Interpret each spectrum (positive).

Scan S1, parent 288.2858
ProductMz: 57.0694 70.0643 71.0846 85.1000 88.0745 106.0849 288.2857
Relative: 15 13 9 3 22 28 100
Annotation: No confident match or formula. Eluted at 6.0 min.

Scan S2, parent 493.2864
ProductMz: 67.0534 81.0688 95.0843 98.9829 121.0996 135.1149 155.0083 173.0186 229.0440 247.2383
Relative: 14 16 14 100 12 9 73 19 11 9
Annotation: Not annotated. Eluted at 6.4 min.

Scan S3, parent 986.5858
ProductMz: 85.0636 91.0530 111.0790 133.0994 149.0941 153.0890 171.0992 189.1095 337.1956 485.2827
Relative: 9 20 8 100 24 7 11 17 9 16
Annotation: Unknown. Eluted at 8.1 min.

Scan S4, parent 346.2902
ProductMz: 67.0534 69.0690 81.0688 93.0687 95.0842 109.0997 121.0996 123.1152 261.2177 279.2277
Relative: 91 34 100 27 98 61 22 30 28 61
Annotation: Unknown. Eluted at 7.1 min.

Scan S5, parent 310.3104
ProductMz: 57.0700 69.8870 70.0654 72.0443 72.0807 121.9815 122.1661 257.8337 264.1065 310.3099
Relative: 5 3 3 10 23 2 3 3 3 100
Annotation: C20H40NO+; most likely C20H39NO as [M+H]+. No structure assigned. (p = 0.96). Eluted at 9.1 min.
Possible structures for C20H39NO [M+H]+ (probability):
  49% 1-Hexadecanoylpyrrolidine, CCCCCCCCCCCCCCCC(=O)N1CCCC1
  51% other

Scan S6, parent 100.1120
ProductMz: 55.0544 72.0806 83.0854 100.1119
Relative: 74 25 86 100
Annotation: The ion is C6H14N+. (p = 1.00). Eluted at 9.4 min.

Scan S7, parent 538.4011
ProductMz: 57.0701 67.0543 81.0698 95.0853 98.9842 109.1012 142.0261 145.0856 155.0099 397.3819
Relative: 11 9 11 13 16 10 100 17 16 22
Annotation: C31H56NO4P, [M+H]+: C(CC(C)C1CCC2C3CC=C4CC(OP(=O)(O)OCCN)CCC4(C)C3CCC12C)C(CC)C(C)C or an isomer (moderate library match). Eluted at 9.0 min.

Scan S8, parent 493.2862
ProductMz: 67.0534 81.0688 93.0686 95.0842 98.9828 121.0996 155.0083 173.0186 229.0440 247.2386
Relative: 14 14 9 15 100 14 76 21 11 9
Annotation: No confident match or formula. Eluted at 6.7 min.

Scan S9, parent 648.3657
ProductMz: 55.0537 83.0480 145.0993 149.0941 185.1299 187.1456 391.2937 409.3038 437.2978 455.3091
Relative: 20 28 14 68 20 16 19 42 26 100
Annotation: Unassigned. Eluted at 6.4 min.

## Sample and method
Organism: Mus musculus
Instrument: Q Exactive
Study design: Fecal metabolomes of mice made hyperglycemic with streptozotocin or given a sham vehicle, then treated with antibiotic. The study asks how hyperglycemia affects gut metabolome resilience to antibiotic treatment.
Run details: material: feces; method: Q Exactive; strain: C57BL/6J
Project: Hyperglycemic Gut Antibiotic Resilience
